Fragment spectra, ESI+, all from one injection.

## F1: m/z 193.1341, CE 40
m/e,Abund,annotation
71.0732,10,
72.0810,73,C4H10N+
97.0890,14,
110.0604,13,C6H8NO+ (loss of C5H9N)
123.0115,30,
124.0759,7,C7H10NO+ (loss of C4H7N)
124.1123,10,C8H14N+ (loss of C3H3NO)
147.0810,8,C10H11O+ (loss of CH6N2)
148.1125,12,C10H14N+ (loss of CH3NO)
149.0969,8,C10H13O+ (loss of CH4N2)
158.9612,11,
165.1392,60,C10H17N2+ (loss of CO)
176.9729,21,
193.1345,100,C11H17N2O+ precursor
Interpretation: Composition C11H17N2O+; not identified further. Eluted at 10.3 min.

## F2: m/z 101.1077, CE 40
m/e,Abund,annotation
55.0545,26,C4H7+ (loss of CH6N2)
59.0605,17,C2H7N2+ (loss of C3H6)
72.0811,28,C4H10N+ (loss of CH3N)
101.1078,100,C5H13N2+ precursor
Interpretation: C5H13N2+; most likely C5H12N2 as [M+H]+. No structure assigned. Eluted at 10.3 min.

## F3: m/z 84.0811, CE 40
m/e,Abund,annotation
56.0499,92,C3H6N+ (loss of C2H4)
63.9035,7,
84.0811,100,C5H10N+ precursor
Interpretation: Composition C5H10N+; not identified further. May be an in-source fragment. Eluted at 10.3 min.

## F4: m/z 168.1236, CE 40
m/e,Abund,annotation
89.0600,100,C4H9O2+ (loss of C2H9NO2)
95.0606,5,
98.0604,22,
123.0114,19,
133.0861,8,C6H13O3+ (loss of H2O + NH3)
150.0555,11,
151.0971,51,C6H15O4+ (loss of NH3)
151.1240,3,
Interpretation: Composition C6H18NO4+; not identified further. Class: Organooxygen compounds. Eluted at 10.3 min.

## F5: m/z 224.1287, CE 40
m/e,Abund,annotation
58.0655,8,C3H8N+
60.0812,6,C3H10N+
77.0388,2,
79.0545,16,C6H7+
91.0546,14,C7H7+
93.0702,51,C7H9+
95.0493,3,C6H7O+
103.0546,2,
105.0450,2,
119.0496,5,C8H7O+
121.0652,20,C8H9O+
150.0274,3,
165.0552,37,C9H9O3+ (loss of C3H9N)
224.1288,100,C12H18NO3+ precursor
Interpretation: Composition C12H18NO3+; not identified further. Eluted at 10.3 min.
Chance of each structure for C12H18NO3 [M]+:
- tyrosine betaine, C[N+](C)(C)C(Cc1ccc(O)cc1)C(=O)O (10%)
- C[N+](C)(C)CC(OC(=O)O)c1ccccc1 (in silico) (5%)
- none of these (85%)

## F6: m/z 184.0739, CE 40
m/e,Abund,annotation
60.0811,7,C3H10N+
71.0733,3,
72.0808,2,C4H10N+
86.0967,48,C5H12N+ (loss of H3PO4)
98.9843,6,H4O4P+ (loss of C5H11N)
104.1068,2,C5H14NO+ (loss of HPO3)
108.1236,1,
125.0002,47,C2H6O4P+ (loss of C3H9N)
138.0924,1,
184.0739,100,C5H15NO4P+ precursor
Interpretation: Composition C5H15NO4P+; not identified further. Eluted at 10.3 min.

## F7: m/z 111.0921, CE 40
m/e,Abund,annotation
55.0545,2,C4H7+ (loss of C2H4N2)
65.0390,2,C5H5+ (loss of CH6N2)
69.0702,5,C5H9+ (loss of CH2N2)
70.0402,6,
70.0654,19,C4H8N+ (loss of C2H3N)
82.0527,4,
83.0606,13,C4H7N2+ (loss of C2H4)
88.0047,4,
97.0104,2,
111.0920,100,C6H11N2+ precursor
Interpretation: Composition C6H11N2+; not identified further. Eluted at 10.3 min.

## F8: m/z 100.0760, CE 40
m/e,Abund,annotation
72.0445,12,C3H6NO+ (loss of C2H4)
82.0650,4,C5H8N+ (loss of H2O)
83.0858,5,
100.0760,100,C5H10NO+ precursor
Interpretation: Composition C5H10NO+; not identified further. Eluted at 10.4 min.

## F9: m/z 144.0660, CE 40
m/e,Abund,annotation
69.0392,38,
74.9993,34,
98.0605,79,C5H8NO+ (loss of CH2O2)
126.0558,48,C6H8NO2+ (loss of H2O)
144.0663,100,C6H10NO3+ precursor
Interpretation: Composition C6H10NO3+; not identified further. Eluted at 10.4 min.

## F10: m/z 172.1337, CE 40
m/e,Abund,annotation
55.0546,9,C4H7+
67.0545,65,C5H7+
81.0703,12,C6H9+ (loss of C3H9NO2)
83.0857,7,C6H11+ (loss of C3H7NO2)
91.0543,6,C7H7+ (loss of C2H11NO2)
95.0858,9,C7H11+ (loss of C2H7NO2)
109.1015,100,C8H13+ (loss of CH5NO2)
111.0440,5,
111.0808,5,C7H11O+ (loss of C2H7NO)
119.0857,5,C9H11+ (loss of 2 H2O + NH3)
126.0916,6,
126.1115,33,
137.0962,6,C9H13O+ (loss of H2O + NH3)
155.1069,20,C9H15O2+ (loss of NH3)
Interpretation: Composition C9H18NO2+; not identified further. Eluted at 10.4 min.

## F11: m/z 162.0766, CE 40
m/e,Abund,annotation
60.0446,31,C2H6NO+
72.0444,23,C3H6NO+ (loss of C3H6O3)
84.0446,33,C4H6NO+ (loss of C2H6O3)
85.0287,37,C4H5O2+ (loss of C2H7NO2)
86.0236,21,C3H4NO2+ (loss of C3H8O2)
97.0284,48,C5H5O2+ (loss of CH7NO2)
98.0600,58,C5H8NO+ (loss of CH2O2 + H2O)
102.0545,22,C4H8NO2+ (loss of C2H4O2)
103.0391,35,C4H7O3+ (loss of C2H5NO)
105.0338,84,
115.0386,27,C5H7O3+ (loss of CH5NO)
126.0550,36,C6H8NO2+ (loss of 2 H2O)
144.0661,100,C6H10NO3+ (loss of H2O)
162.0760,82,C6H12NO4+ precursor
Interpretation: Composition C6H12NO4+; not identified further. Eluted at 10.4 min.

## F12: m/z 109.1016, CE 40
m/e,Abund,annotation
50.9848,6,
53.0390,7,C4H5+ (loss of C4H8)
55.0547,7,C4H7+ (loss of C4H6)
67.0546,76,C5H7+ (loss of C3H6)
81.0334,13,
81.0701,25,C6H9+ (loss of C2H4)
109.1016,100,C8H13+ precursor
Interpretation: Composition C8H13+; not identified further. Eluted at 10.4 min.

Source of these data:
Instrument: Thermo Q Exactive HF-X Orbitrap
This injection: method: positive ion data-dependent MS/MS; run type: pooled QC; chromatography: HILIC; SeQuant ZIC- pHILIC (150 x 2.1mm,5um); material: Blood (serum)
Dataset: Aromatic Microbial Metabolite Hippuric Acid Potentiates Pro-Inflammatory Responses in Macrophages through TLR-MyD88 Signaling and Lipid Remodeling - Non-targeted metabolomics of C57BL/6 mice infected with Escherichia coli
